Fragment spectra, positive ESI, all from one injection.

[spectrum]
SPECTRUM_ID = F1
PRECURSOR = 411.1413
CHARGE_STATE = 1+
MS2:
271.060	6 C15H11O5+
273.072	8
291.084	9 C13H16NaO6+
299.055	33 C16H11O6+
300.058	7
301.061	18
314.077	5 C15H15NaO6+•
329.102	43 C18H17O6+ loss of C3H7NaO
330.105	6
331.108	25
351.120	9 C19H20NaO5+ loss of C2H4O2
379.115	20 C20H20NaO6+ loss of CH4O
393.130	8 C21H22NaO6+ loss of H2O
411.141	100 C21H24NaO7+ precursor
-> Likely formula C21H24O7 ([M+Na]+, ion C21H24NaO7+). Collision energy 27.5.

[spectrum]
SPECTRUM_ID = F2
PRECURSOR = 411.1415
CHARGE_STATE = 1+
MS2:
153.018	5 C7H5O4+
271.060	6 C15H11O5+
273.072	8
291.083	8
299.055	34 C16H11O6+
300.059	7
301.061	15
329.102	52 C18H17O6+ loss of C3H7NaO
330.106	5
331.108	26
351.120	9 C19H20NaO5+ loss of C2H4O2
379.115	19 C20H20NaO6+ loss of CH4O
393.130	7 C21H22NaO6+ loss of H2O
411.141	100 C21H24NaO7+ precursor
-> Likely formula C21H24O7 ([M+Na]+, ion C21H24NaO7+). Collision energy 27.5.

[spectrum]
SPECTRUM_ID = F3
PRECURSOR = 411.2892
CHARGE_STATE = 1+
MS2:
67.055	11 C5H7+
81.070	17 C6H9+
87.045	13 C4H7O2+
91.055	9 C7H7+
93.070	14 C7H9+
95.050	100 C6H7O+
95.086	15 C7H11+
105.070	15 C8H9+
107.086	14 C8H11+
109.065	12 C7H9O+
119.086	11 C9H11+
133.101	9 C10H13+
145.101	9 C11H13+
351.268	11 C25H35O+ loss of C2H4O2
-> Composition C27H39O3+; not identified further. Collision energy 27.5.

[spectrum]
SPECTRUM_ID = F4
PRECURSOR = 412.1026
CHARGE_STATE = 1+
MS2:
131.049	20 C9H7O+
178.013	100
206.009	40
230.008	14
248.019	32 C11H6NO6+
276.014	16
281.068	15 C16H11NO4+•
282.076	53 C16H12NO4+
308.040	16 C13H10NO8+
310.071	17 C17H12NO5+
334.071	15 C19H12NO5+ loss of C2H6O3
338.066	49 C18H12NO6+ loss of C3H6O2
380.078	15 C20H14NO7+ loss of CH4O
394.093	19 C21H16NO7+ loss of H2O
-> Ion formula probably C21H18NO8+. Collision energy 27.5.

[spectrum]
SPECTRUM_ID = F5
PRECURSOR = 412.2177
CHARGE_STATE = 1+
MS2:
57.034	17 C3H5O+
61.029	17 C2H5O2+
69.034	36 C4H5O+
73.029	75 C3H5O2+
85.029	100 C4H5O2+
97.029	62 C5H5O2+
109.029	13 C6H5O2+
115.039	38 C5H7O3+
127.039	32 C6H7O3+
133.050	36 C5H9O4+
145.049	51 C6H9O4+
163.060	21 C6H11O5+
274.034	10
394.040	12
-> [M+NH4]+ of C17H30O10: 3-Hexenylvicianoside, CCC=CCCOC1OC(COC2OCC(O)C(O)C2O)C(O)C(O)C1O, or an isomer much like it. Class: Fatty Acyls. Collision energy 27.5.
Candidates for C17H30O10 [M+NH4]+, with the chance of each: 3-Hexenylvicianoside, CCC=CCCOC1OC(COC2OCC(O)C(O)C2O)C(O)C(O)C1O, p=0.20; other, p=0.80

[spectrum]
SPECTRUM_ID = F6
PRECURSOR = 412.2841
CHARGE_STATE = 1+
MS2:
80.050	4
81.070	3
93.070	2
95.086	3
96.045	3
105.070	2
107.086	2
109.101	2
119.086	1
121.101	2
124.039	100 C6H6NO2+
125.043	2
394.274	1
412.284	7 C26H38NO3+ precursor
-> Composition C26H38NO3+; not identified further. Collision energy 27.5.

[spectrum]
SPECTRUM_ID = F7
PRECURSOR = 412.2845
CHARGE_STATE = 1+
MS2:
67.055	1
80.050	4 C5H6N+
81.070	1
93.070	2
95.086	3
96.045	2
105.070	1
107.086	1
109.101	2
121.101	2
124.039	100 C6H6NO2+
125.043	2
135.118	1
191.180	3
-> Likely formula C26H37NO3 ([M+H]+, ion C26H38NO3+). Collision energy 27.5.

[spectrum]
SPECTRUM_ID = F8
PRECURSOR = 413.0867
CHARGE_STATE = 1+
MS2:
121.029	11 C7H5O2+
131.049	14 C9H7O+
178.026	14 C9H6O4+•
206.021	16 C10H6O5+•
219.029	12 C11H7O5+
234.016	64 C11H6O6+•
235.023	23 C11H7O6+
247.023	14 C12H7O6+
252.026	37 C11H8O7+•
265.034	29 C12H9O7+
291.013	14 C13H7O8+
309.024	16 C13H9O9+
338.078	100 C19H14O6+•
369.097	31 C20H17O7+ loss of CO2
-> Ion formula probably C21H17O9+. Collision energy 27.5.

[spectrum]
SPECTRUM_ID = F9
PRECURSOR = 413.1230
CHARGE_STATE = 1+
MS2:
68.998	3
69.034	4
119.049	11 C8H7O+
121.029	73 C7H5O2+
145.028	8 C9H5O2+
147.044	46 C9H7O2+
217.050	8 C12H9O4+
233.044	22 C12H9O5+
285.075	7 C16H13O5+
339.085	6
369.097	6 C20H17O7+ loss of C2H4O
381.097	100 C21H17O7+ loss of CH4O
382.100	7
413.122	33 C22H21O8+ precursor
-> Ion formula probably C22H21O8+. Collision energy 27.5.

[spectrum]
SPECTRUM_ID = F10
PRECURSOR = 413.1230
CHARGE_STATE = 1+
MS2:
121.029	73 C7H5O2+
145.028	20 C9H5O2+
255.029	78
283.023	18
299.055	45 C16H11O6+
301.034	100 C15H9O7+
307.097	22 C19H15O4+
335.091	18 C20H15O5+ loss of C2H6O3
341.102	16 C19H17O6+ loss of C3H4O2
363.086	26 C21H15O6+ loss of CH6O2
369.096	36 C20H17O7+ loss of C2H4O
381.096	14 C21H17O7+ loss of CH4O
395.112	29
413.123	18 C22H21O8+ precursor
-> Composition C22H21O8+; not identified further. Collision energy 27.5.

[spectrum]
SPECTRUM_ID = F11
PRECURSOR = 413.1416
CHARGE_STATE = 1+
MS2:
70.066	4
74.061	2 C3H8NO+
113.060	1
119.035	3 C5H3N4+
120.066	8 C4H10NO3+ from *NC(C(=O)O)C(C)O
136.062	100 C5H6N5+ protonated adenine
137.045	1
137.065	1
145.028	2
162.041	60 C6H4N5O+
177.055	3
251.091	1
281.099	43
282.101	2
-> C15H20N6O8, seen as [M+H]+. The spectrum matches N6-Threonylcarbamoyladenosine, CC(O)C(NC(=O)Nc1ncnc2c1ncn2C1OC(CO)C(O)C1O)C(=O)O (MSI level 2). (Purine nucleosides). Collision energy 27.5.

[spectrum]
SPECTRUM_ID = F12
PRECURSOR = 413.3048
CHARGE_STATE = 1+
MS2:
67.055	50 C5H7+
79.055	40 C6H7+
81.071	87 C6H9+
91.055	59 C7H7+
93.070	84 C7H9+
95.050	97 C6H7O+
95.086	56 C7H11+
105.070	100 C8H9+
107.086	78 C8H11+
109.101	46 C8H13+
119.086	61 C9H11+
133.101	62 C10H13+
145.101	53 C11H13+
159.117	50 C12H15+
-> Composition C27H41O3+; not identified further. Class: Steroids and steroid derivatives. Collision energy 27.5.

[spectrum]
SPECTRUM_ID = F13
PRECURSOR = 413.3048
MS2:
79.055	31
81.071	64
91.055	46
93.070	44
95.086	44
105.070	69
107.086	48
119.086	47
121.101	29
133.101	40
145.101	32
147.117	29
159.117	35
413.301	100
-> No annotation. Collision energy 27.5.

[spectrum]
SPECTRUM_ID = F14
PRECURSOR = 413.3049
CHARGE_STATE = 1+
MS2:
67.055	53 C5H7+
81.071	89 C6H9+
91.055	48 C7H7+
93.070	76 C7H9+
95.050	72 C6H7O+
95.086	69 C7H11+
105.070	100 C8H9+
107.086	77 C8H11+
109.101	67 C8H13+
119.086	53 C9H11+
121.101	45 C9H13+
133.101	64 C10H13+
145.101	57 C11H13+
159.117	54 C12H15+
-> Composition C27H41O3+; not identified further. Class: Steroids and steroid derivatives. Collision energy 27.5.
Candidates for C27H40O3 [M+H]+, with the chance of each: Calcipotriol, C=C1C(=CC=C2CCCC3(C)C2CCC3C(C)C=CC(O)C2CC2)CC(O)CC1O, p=0.26; other, p=0.74

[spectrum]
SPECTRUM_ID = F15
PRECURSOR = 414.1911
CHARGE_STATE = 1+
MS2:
124.040	3
152.034	15 C7H6NO3+
168.029	7 C7H6NO4+
180.029	100 C8H6NO4+
181.032	2
198.040	5 C8H8NO5+
288.087	4
300.086	48 C16H14NO5+
301.090	2
-> Ion formula probably C23H28NO6+. Collision energy 27.5.

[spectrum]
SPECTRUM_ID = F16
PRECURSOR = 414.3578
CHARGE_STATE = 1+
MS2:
55.055	23 C4H7+
57.071	14 C4H9+
69.071	31 C5H9+
71.086	10 C5H11+
81.071	5 C6H9+
83.086	25 C6H11+
85.102	5 C6H13+
97.102	17 C7H13+
102.055	11 C4H8NO2+
104.071	100 C4H10NO2+
111.117	10 C8H15+
119.086	40 C9H11+
293.285	9 C20H37O+
396.347	13 C24H46NO3+ loss of H2O
-> Composition C24H48NO4+; not identified further. Class: Carboxylic acids and derivatives. Collision energy 27.5.

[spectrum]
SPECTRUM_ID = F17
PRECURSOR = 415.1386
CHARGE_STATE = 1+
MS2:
121.029	47 C7H5O2+
239.070	15 C15H11O3+
267.066	8 C16H11O4+
267.102	20 C17H15O3+
281.117	13 C18H17O3+
291.101	7 C19H15O3+
295.096	17 C18H15O4+
309.111	9
325.106	7
337.107	5 C20H17O5+ loss of C2H6O3
351.122	4 C21H19O5+ loss of CH2O2 + H2O
369.133	28 C21H21O6+ loss of CH2O2
397.128	42 C22H21O7+ loss of H2O
415.139	100 C22H23O8+ precursor
-> Composition C22H23O8+; not identified further. Collision energy 27.5.

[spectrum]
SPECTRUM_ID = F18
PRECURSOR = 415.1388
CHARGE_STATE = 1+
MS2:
121.029	95 C7H5O2+
147.044	15 C9H7O2+
207.065	28 C11H11O4+
267.101	15
293.081	15 C18H13O4+
295.096	20 C18H15O4+
309.112	19 C19H17O4+
323.090	16
325.107	33 C19H17O5+ loss of C3H6O3
337.107	18 C20H17O5+ loss of C2H6O3
353.102	89 C20H17O6+ loss of C2H6O2
365.102	100 C21H17O6+ loss of CH6O2
397.128	46 C22H21O7+ loss of H2O
415.138	44 C22H23O8+ precursor
-> Composition C22H23O8+; not identified further. Collision energy 27.5.

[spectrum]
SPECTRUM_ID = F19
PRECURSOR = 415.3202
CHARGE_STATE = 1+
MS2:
67.055	23 C5H7+
69.071	22 C5H9+
81.070	46 C6H9+
91.055	20 C7H7+
93.070	31 C7H9+
95.050	56 C6H7O+
95.086	37 C7H11+
105.070	39 C8H9+
107.086	32 C8H11+
109.101	22 C8H13+
119.086	100 C9H11+
133.101	25 C10H13+
145.101	24 C11H13+
415.321	28 C27H43O3+ precursor
-> Composition C27H43O3+; not identified further. Collision energy 27.5.

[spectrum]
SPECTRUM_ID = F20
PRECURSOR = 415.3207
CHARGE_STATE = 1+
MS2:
55.055	22 C4H7+
67.055	26 C5H7+
81.071	51 C6H9+
83.050	46 C5H7O+
91.055	25 C7H7+
93.070	56 C7H9+
95.050	37 C6H7O+
95.086	42 C7H11+
105.070	32 C8H9+
107.086	52 C8H11+
109.101	33 C8H13+
119.086	100 C9H11+
121.101	36 C9H13+
135.117	27 C10H15+
-> Composition C27H43O3+; not identified further. Collision energy 27.5.

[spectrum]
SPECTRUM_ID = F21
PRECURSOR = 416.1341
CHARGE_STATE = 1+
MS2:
85.029	18 C4H5O2+
103.055	15 C8H7+
131.049	50 C9H7O+
167.021	100 C7H5NO4+•
168.029	34 C7H6NO4+
185.032	51 C7H7NO5+•
206.045	22 C10H8NO4+
234.040	59 C11H8NO5+
271.084	51 C15H13NO4+•
272.091	24
294.061	40 C13H12NO7+
338.102	47 C19H16NO5+ loss of C2H6O3
356.113	39 C19H18NO6+ loss of C2H4O2
398.123	65 C21H20NO7+ loss of H2O
-> Likely formula C21H21NO8 ([M+H]+, ion C21H22NO8+). Collision energy 27.5.

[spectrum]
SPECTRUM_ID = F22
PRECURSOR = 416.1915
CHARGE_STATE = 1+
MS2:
53.039	17 C4H5+
69.034	52 C4H5O+
81.034	56 C5H5O+
85.029	53 C4H5O2+
97.029	29 C5H5O2+
99.045	16 C5H7O2+
108.045	37
109.029	50 C6H5O2+
127.039	59 C6H7O3+
154.062	40 C8H10O3+•
163.075	29 C10H11O2+
187.060	44 C8H11O5+
195.102	100 C11H15O3+
205.070	27 C8H13O6+
-> Composition C19H30NO9+; not identified further. Collision energy 27.5.

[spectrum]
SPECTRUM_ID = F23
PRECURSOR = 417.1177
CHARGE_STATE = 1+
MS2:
68.998	8 C3HO2+
121.029	8 C7H5O2+
137.023	85 C7H5O3+
147.044	23 C9H7O2+
255.065	13 C15H11O4+
283.096	26 C17H15O4+
311.091	8
327.087	9 C18H15O6+ loss of C3H6O3
355.081	10 C19H15O7+ loss of C2H6O2
355.119	10 C20H19O6+ loss of CH2O3
371.113	13 C20H19O7+ loss of CH2O2
373.128	15 C20H21O7+ loss of CO2
399.107	34 C21H19O8+ loss of H2O
417.118	100 C21H21O9+ precursor
-> Composition C21H21O9+; not identified further. Collision energy 27.5.

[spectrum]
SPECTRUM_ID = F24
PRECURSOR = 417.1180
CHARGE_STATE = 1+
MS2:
107.049	22 C7H7O+
119.049	7 C8H7O+
121.028	5 C7H5O2+
135.080	40 C9H11O+
137.023	17 C7H5O3+
147.044	19 C9H7O2+
163.075	100 C10H11O2+
181.086	9 C10H13O3+
220.097	56
282.052	6
327.085	5
355.081	8 C19H15O7+ loss of C2H6O2
399.107	10 C21H19O8+ loss of H2O
417.118	48 C21H21O9+ precursor
-> Composition C21H21O9+; not identified further. Collision energy 27.5.

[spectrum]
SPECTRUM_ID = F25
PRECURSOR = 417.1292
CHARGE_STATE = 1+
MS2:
84.045	67 C4H6NO+
108.045	45 C6H6NO+
130.050	30 C5H8NO3+
131.049	49 C9H7O+
168.029	48 C7H6NO4+
204.029	61 C10H6NO4+
232.024	100 C11H6NO5+
234.039	37 C11H8NO5+
250.035	44 C11H8NO6+
255.065	45 C15H11O4+
295.056	44 C12H11N2O7+
382.092	42 C20H16NO7+ loss of H2O + NH3
399.118	72 C20H19N2O7+ loss of H2O
417.129	65 C20H21N2O8+ precursor
-> Likely formula C20H20N2O8 ([M+H]+, ion C20H21N2O8+). Class: Carboxylic acids and derivatives. Collision energy 27.5.

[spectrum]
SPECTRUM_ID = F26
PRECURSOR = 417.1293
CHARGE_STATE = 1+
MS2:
84.045	64 C4H6NO+
108.045	54 C6H6NO+
130.050	33 C5H8NO3+
131.049	47 C9H7O+
168.029	45 C7H6NO4+
204.029	65 C10H6NO4+
206.045	29 C10H8NO4+
232.024	100 C11H6NO5+
234.040	39 C11H8NO5+
250.035	51 C11H8NO6+
295.056	41 C12H11N2O7+
382.092	40 C20H16NO7+ loss of H2O + NH3
399.118	59 C20H19N2O7+ loss of H2O
417.129	57 C20H21N2O8+ precursor
-> Likely formula C20H20N2O8 ([M+H]+, ion C20H21N2O8+). Class: Carboxylic acids and derivatives. Collision energy 27.5.

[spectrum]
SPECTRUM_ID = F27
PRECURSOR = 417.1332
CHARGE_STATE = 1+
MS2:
68.998	8 C3HO2+
91.055	2
95.049	2
103.055	39 C8H7+
105.070	3
131.049	100 C9H7O+
132.053	2
173.060	7 C11H9O2+
185.008	11 C7H5O6+
199.076	5 C13H11O2+
271.060	12 C15H11O5+
295.060	3
313.070	4
399.122	5 C25H19O5+ loss of H2O
-> Likely formula C25H20O6 ([M+H]+, ion C25H21O6+). Collision energy 27.5.

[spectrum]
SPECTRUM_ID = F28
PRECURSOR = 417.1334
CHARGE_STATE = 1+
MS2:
68.998	8 C3HO2+
91.055	2
103.055	38 C8H7+
105.070	4
131.049	100 C9H7O+
132.053	3
173.060	6 C11H9O2+
185.008	10 C7H5O6+
199.075	6 C13H11O2+
209.008	2
271.060	10 C15H11O5+
295.060	4 C17H11O5+
313.070	4
399.123	5 C25H19O5+ loss of H2O
-> Composition C25H21O6+; not identified further. Collision energy 27.5.

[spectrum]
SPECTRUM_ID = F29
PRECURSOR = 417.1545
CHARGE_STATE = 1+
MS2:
91.055	17 C7H7+
107.049	34 C7H7O+
119.049	29 C8H7O+
145.065	13 C10H9O+
147.044	100 C9H7O2+
167.070	22 C9H11O3+
173.060	14 C11H9O2+
191.070	15 C11H11O3+
193.050	17 C10H9O4+
295.097	21 C18H15O4+
297.097	88 C14H17O7+
339.122	23 C20H19O5+ loss of C2H6O3
381.133	17 C22H21O6+ loss of 2 H2O
399.145	15 C22H23O7+ loss of H2O
-> Likely formula C22H24O8 ([M+H]+, ion C22H25O8+). Collision energy 27.5.

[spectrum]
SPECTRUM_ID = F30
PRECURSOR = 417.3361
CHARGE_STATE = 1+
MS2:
55.055	8 C4H7+
67.055	14 C5H7+
69.071	12 C5H9+
79.055	8 C6H7+
81.071	30 C6H9+
93.070	11 C7H9+
95.050	100 C6H7O+
95.086	25 C7H11+
105.070	11 C8H9+
107.086	13 C8H11+
109.065	15 C7H9O+
109.101	15 C8H13+
119.086	12 C9H11+
121.101	10 C9H13+
-> Composition C27H45O3+; not identified further. Collision energy 27.5.

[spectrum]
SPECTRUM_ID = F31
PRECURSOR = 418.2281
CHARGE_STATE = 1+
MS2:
70.066	3
72.081	4
85.029	8 C4H5O2+
86.097	5
89.060	75 C4H9O2+
97.029	3
127.039	3
129.102	3
133.086	44 C6H13O3+
151.097	3
177.112	7 C8H17O4+
195.122	3
239.149	100 C10H23O6+
240.152	5
-> Likely formula C16H32O11 ([M+NH4]+, ion C16H36NO11+). Class: Organooxygen compounds. Collision energy 27.5.
Candidates for C16H32O11 [M+NH4]+, with the chance of each: OCCOCCOCCOCCOCCOC1OC(CO)C(O)C(O)C1O (in silico), p=0.20; other, p=0.80

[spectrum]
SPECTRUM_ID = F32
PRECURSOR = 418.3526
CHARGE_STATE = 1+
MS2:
55.055	49 C4H7+
57.071	33 C4H9+
67.055	47 C5H7+
69.071	68 C5H9+
81.071	100 C6H9+
83.086	58 C6H11+
91.055	29 C7H7+
93.070	40 C7H9+
95.086	72 C7H11+
97.102	36 C7H13+
107.086	34 C8H11+
109.102	51 C8H13+
245.227	63
263.237	95
-> Ion formula probably C23H48NO5+. Collision energy 27.5.

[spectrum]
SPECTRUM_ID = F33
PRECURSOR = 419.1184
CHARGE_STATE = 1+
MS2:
69.034	38 C4H5O+
81.034	40 C5H5O+
85.029	100 C4H5O2+
87.008	45 C3H3O3+
97.029	42 C5H5O2+
109.029	42 C6H5O2+
127.039	57 C6H7O3+
139.039	47 C7H7O3+
145.050	25 C6H9O4+
159.029	25 C6H7O5+
163.039	34 C9H7O3+
171.065	57 C8H11O4+
195.065	37 C10H11O4+
213.075	27 C10H13O5+
-> Composition C17H23O12+; not identified further. Class: Organooxygen compounds. Collision energy 27.5.

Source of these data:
Study organism: Scutellaria barbata
Instrument: Q Exactive
Title: Reference metabolome of Scutellaria barbata, several tissues, redundant spectra removed
